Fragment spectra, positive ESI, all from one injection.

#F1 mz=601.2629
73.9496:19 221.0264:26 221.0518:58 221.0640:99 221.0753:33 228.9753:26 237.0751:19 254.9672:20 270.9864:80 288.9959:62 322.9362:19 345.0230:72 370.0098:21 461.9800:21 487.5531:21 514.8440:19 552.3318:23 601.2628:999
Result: Unknown. Retention 12.7 min.

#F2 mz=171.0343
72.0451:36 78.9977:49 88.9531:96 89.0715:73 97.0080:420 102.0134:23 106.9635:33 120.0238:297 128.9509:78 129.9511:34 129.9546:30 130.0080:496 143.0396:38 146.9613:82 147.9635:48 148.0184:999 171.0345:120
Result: No annotation. Retention 14.5 min.

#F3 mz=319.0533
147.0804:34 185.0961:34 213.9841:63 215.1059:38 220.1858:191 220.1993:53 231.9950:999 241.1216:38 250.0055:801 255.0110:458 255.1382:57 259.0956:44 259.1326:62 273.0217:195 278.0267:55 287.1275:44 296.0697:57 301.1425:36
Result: Unknown. Retention 14.7 min.

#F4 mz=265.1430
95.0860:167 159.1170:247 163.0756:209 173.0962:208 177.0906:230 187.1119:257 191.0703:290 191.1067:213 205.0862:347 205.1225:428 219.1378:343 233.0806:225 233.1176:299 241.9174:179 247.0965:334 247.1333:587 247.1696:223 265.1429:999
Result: Ion formula C15H21O4+; adduct and structure open. (p = 0.99). Retention 15.0 min.
Fragment ions: 265.1429: C15H21O4+ (precursor); 247.1333: C15H19O3+ (H2O lost); 233.1176: C14H17O3+ (CH4O lost); 219.1378: C14H19O2+ (CH2O2 lost); 205.1225: C13H17O2+ (C2H4O2 lost); 205.0862: C12H13O3+ (C3H8O lost); 191.1067: C12H15O2+ (C3H6O2 lost); 191.0703: C11H11O3+ (C4H10O lost); 187.1119: C13H15O+ (C2H6O3 lost); 177.0906: C11H13O2+ (C4H8O2 lost); 173.0962: C12H13O+ (C3H8O3 lost); 163.0756: C10H11O2+; 159.1170: C12H15+; 95.0860: C7H11+

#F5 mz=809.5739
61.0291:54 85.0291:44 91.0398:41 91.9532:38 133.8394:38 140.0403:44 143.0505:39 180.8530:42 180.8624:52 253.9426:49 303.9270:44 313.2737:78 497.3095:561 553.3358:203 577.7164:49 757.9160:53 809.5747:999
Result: Not annotated. Retention 13.9 min.

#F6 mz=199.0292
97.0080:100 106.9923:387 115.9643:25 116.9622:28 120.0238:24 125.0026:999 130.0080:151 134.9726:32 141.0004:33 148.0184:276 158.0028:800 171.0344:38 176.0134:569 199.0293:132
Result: No annotation. Retention 14.3 min.

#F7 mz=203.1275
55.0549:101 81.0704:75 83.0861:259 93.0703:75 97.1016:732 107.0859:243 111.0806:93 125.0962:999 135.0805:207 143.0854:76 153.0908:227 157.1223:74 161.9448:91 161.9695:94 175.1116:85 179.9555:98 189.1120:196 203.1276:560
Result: Level 3: related to the [M+H]+ ion of Azelaic acid, O=C(O)CCCCCCCC(=O)O, with +CH2 (+14.0157 Da). Likely C10H18O4, observed as [M+H]+. The scaffold is a hypothesis. Retention 15.0 min.
Fragment ions: 203.1276: C10H19O4+ (precursor); 189.1120: C9H17O4+ (CH2 lost); 157.1223: C9H17O2+ (CH2O2 lost); 153.0908: C9H13O2+ (CH6O2 lost); 135.0805: C9H11O+ (CH8O3 lost); 125.0962: C8H13O+ (C2H6O3 lost); 111.0806: C7H11O+ (C3H8O3 lost); 107.0859: C8H11+ (C2H8O4 lost); 97.1016: C7H13+; 93.0703: C7H9+; 83.0861: C6H11+; 81.0704: C6H9+; 55.0549: C4H7+

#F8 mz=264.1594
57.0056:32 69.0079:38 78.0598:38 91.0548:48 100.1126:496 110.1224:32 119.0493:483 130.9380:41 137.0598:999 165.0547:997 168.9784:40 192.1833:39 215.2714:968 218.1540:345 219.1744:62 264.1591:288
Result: Likely formula C15H21NO3 ([M+H]+, ion C15H22NO3+). (p = 0.96). Retention 12.7 min.
Chance of each structure for C15H21NO3 [M+H]+: 2-(cyclohexylamino)-2-(4-hydroxyphenyl)propanoic acid, CC(NC1CCCCC1)(C(=O)O)c1ccc(O)cc1 0.21; not listed 0.79
Fragment ions: 264.1591: C15H22NO3+ (precursor); 218.1540: C14H20NO+ (CH2O2 lost); 165.0547: C9H9O3+ (C6H13N lost); 137.0598: C8H9O2+; 119.0493: C8H7O+; 100.1126: C6H14N+; 91.0548: C7H7+

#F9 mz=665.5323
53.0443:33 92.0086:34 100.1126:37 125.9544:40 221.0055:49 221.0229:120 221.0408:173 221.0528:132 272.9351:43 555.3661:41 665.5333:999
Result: Not annotated. Retention 13.0 min.

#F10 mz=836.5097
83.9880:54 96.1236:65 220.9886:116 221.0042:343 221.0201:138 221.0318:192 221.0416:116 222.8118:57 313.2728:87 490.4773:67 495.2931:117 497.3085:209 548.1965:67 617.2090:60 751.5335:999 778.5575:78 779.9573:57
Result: Not annotated. Retention 13.7 min.

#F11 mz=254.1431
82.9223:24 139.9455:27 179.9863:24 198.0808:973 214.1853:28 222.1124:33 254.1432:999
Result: C11H19N5S, seen as [M+H]+; assigned to Irgarol, CSc1nc(NC2CC2)nc(NC(C)(C)C)n1. (p = 0.93). Retention 14.4 min.
Chance of each structure for C11H19N5S [M+H]+: Irgarol, CSc1nc(NC2CC2)nc(NC(C)(C)C)n1 0.93; not listed 0.07
Fragment ions: 254.1432: C11H20N5S+ (precursor); 198.0808: C7H12N5S+ (piece *Nc1nc(NC2CC2)nc(SC)n1)

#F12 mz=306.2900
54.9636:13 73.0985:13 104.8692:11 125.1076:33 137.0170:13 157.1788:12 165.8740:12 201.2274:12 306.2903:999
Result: Not annotated. Retention 13.3 min.

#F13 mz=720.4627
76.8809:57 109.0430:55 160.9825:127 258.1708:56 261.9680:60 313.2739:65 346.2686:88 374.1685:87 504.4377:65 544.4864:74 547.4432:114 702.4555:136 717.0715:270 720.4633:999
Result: Unassigned. Retention 14.0 min.

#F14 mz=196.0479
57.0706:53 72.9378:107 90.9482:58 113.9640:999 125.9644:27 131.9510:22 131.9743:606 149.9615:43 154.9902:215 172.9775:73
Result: No annotation. Retention 14.5 min.

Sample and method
Source given for the study: environmental samples
This injection: method: laboratory 8; material: algae extract 15% in marine DOM; extract: PPL solid-phase extraction
Title: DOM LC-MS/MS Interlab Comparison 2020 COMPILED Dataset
